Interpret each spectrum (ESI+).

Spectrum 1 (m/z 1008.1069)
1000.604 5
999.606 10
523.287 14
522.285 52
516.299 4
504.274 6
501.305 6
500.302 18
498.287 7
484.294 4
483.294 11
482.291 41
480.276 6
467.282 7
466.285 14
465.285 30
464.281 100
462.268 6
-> No confident match or formula. Retention 268 s.

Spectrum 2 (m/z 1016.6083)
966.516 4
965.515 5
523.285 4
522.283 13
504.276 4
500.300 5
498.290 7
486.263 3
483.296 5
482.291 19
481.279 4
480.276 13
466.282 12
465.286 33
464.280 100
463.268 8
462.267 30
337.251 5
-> No confident match or formula. Retention 266 s.

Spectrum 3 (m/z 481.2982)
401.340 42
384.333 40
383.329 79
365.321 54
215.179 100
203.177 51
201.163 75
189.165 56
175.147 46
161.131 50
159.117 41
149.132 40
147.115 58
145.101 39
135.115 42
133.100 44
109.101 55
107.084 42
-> Best ion formula, uncertain: C27H45O5S+. Retention 323 s.
Peaks: 401.340 = C27H45O2+ (loss of SO3); 383.329 = C27H43O+ (loss of H2O4S); 365.321 = C24H45S+; 215.179 = C16H23+; 201.163 = C15H21+; 175.147 = C13H19+; 161.131 = C12H17+; 159.117 = C12H15+; 149.132 = C11H17+; 147.115 = C11H15+; 145.101 = C11H13+; 133.100 = C10H13+; 109.101 = C8H13+; 107.084 = C8H11+

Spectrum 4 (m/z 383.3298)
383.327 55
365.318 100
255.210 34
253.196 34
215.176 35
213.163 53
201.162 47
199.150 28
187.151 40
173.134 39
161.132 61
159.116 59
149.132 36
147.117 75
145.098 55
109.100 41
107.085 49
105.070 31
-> Composition C27H43O+; not identified further. Retention 321 s.
Possible structures for C27H44O2 [M+H-H2O]+ (probability): 24-oxocholesterol (LMST01010133), CC(C)C(=O)CCC(C)C1CCC2C3CC=C4CC(O)CCC4(C)C3CCC12C, p=0.13; not listed, p=0.87
Peaks: 383.327 = C27H43O+ precursor; 365.318 = C27H41+ (loss of H2O); 255.210 = C19H27+; 253.196 = C19H25+; 213.163 = C16H21+; 201.162 = C15H21+; 161.132 = C12H17+; 159.116 = C12H15+; 149.132 = C11H17+; 147.117 = C11H15+; 109.100 = C8H13+; 107.085 = C8H11+; 105.070 = C8H9+

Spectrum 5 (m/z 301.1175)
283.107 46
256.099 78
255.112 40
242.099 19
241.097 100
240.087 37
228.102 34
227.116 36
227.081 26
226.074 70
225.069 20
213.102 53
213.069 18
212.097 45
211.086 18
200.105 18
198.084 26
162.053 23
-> Composition C16H17N2O4+; not identified further. Retention 199 s.
Possible structures for C16H16N2O4 [M+H]+ (probability): C=CC1=C(C)C(=CC2=NC(=O)C(CCC(=O)O)=C2C)NC1=O, p=0.14; CCc1cc(=O)n(C)c2c1C(=O)C1=C(NC(O)C=C1C)C2=O, p=0.04; not listed, p=0.82
Peaks: 283.107 = C16H15N2O3+ (loss of H2O); 255.112 = C15H15N2O2+ (loss of CH2O2); 241.097 = C14H13N2O2+ (loss of C2H4O2); 228.102 = C14H14NO2+ (loss of C2H3NO2); 227.116 = C14H15N2O+ (loss of C2H2O3); 227.081 = C13H11N2O2+ (loss of C3H6O2); 213.102 = C13H13N2O+ (loss of C3H4O3); 211.086 = C13H11N2O+ (loss of C3H6O3); 200.105 = C13H14NO+; 162.053 = C9H8NO2+

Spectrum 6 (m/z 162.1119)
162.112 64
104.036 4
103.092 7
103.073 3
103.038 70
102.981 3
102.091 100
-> Composition C7H16NO3+; not identified further. Likely class: Organonitrogen compounds. Retention 17 s.
Peaks: 162.112 = C7H16NO3+ precursor; 103.038 = C4H7O3+ (loss of C3H9N); 102.091 = C5H12NO+ (loss of C2H4O2)

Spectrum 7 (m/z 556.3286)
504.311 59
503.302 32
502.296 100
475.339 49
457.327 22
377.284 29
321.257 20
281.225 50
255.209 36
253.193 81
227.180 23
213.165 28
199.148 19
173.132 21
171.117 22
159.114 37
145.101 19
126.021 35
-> Composition C29H50NO7S+; not identified further. Likely class: Steroids and steroid derivatives. Retention 296 s.
Peaks: 502.296 = C29H44NO4S+ (loss of 3 H2O); 475.339 = C29H47O5+ (loss of H3NO2S); 457.327 = C29H45O4+ (loss of H5NO3S); 321.257 = C21H37S+; 281.225 = C21H29+; 255.209 = C19H27+; 253.193 = C19H25+; 199.148 = C15H19+; 173.132 = C13H17+; 171.117 = C13H15+; 145.101 = C11H13+; 126.021 = C2H8NO3S+

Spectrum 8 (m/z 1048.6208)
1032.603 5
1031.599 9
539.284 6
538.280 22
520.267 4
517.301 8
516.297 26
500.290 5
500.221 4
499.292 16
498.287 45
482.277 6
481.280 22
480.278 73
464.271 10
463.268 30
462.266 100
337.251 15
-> Composition C52H94N3O14S2+; not identified further. Another ion of the same compound would help confirm this. Retention 250 s.

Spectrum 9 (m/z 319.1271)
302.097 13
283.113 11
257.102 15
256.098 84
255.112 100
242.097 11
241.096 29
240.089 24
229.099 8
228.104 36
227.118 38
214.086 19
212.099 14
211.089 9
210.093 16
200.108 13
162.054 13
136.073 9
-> Ion C16H19N2O5+, likely [M+H]+ of C16H18N2O5; structure open. Retention 207 s.
Peaks: 256.098 = C15H14NO3+ (loss of CH5NO2); 255.112 = C15H15N2O2+ (loss of CH2O2 + H2O); 241.096 = C14H13N2O2+ (loss of C2H6O3); 227.118 = C14H15N2O+ (loss of C2H4O4); 214.086 = C13H12NO2+; 200.108 = C13H14NO+; 162.054 = C9H8NO2+

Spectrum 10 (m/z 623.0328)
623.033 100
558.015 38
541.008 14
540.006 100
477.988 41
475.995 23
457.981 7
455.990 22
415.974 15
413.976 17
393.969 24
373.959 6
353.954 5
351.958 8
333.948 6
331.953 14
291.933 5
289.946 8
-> Unknown. Retention 186 s.

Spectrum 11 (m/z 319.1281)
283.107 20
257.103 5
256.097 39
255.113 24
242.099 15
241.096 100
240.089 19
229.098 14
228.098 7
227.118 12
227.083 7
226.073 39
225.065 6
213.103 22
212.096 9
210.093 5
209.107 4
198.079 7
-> Ion C16H19N2O5+, likely [M+H]+ of C16H18N2O5; structure open. Retention 199 s.
Possible structures for C16H18N2O5 [M+H]+ (probability): C=CC1=C(C)C(O)(C=C2NC(=O)C(CCC(=O)O)=C2C)NC1=O, p=0.10; C=CC1=C(C)C(=O)NC1(O)C=C1NC(=O)C(CCC(=O)O)=C1C, p=0.08; C=CC1=C(C)C(=O)NC1=CC1(O)NC(=O)C(CCC(=O)O)=C1C, p=0.05; not listed, p=0.77
Peaks: 283.107 = C16H15N2O3+ (loss of 2 H2O); 256.097 = C15H14NO3+ (loss of CH5NO2); 255.113 = C15H15N2O2+ (loss of CH2O2 + H2O); 241.096 = C14H13N2O2+ (loss of C2H6O3); 229.098 = C13H13N2O2+ (loss of C3H6O3); 227.118 = C14H15N2O+ (loss of C2H4O4); 225.065 = C13H9N2O2+ (loss of C3H10O3); 213.103 = C13H13N2O+; 210.093 = C14H12NO+; 209.107 = C14H13N2+

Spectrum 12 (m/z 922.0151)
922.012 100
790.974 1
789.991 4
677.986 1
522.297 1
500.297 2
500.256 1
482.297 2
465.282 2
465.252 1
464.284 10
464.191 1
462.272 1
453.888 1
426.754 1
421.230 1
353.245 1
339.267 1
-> No annotation. Retention 281 s.

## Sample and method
Source given for the study: animalia
Acquired on: maXis
Preparation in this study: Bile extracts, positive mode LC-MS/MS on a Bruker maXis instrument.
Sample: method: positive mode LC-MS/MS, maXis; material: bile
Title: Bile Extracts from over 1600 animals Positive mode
Keywords: Bile Acids, Animals, Bile Salts
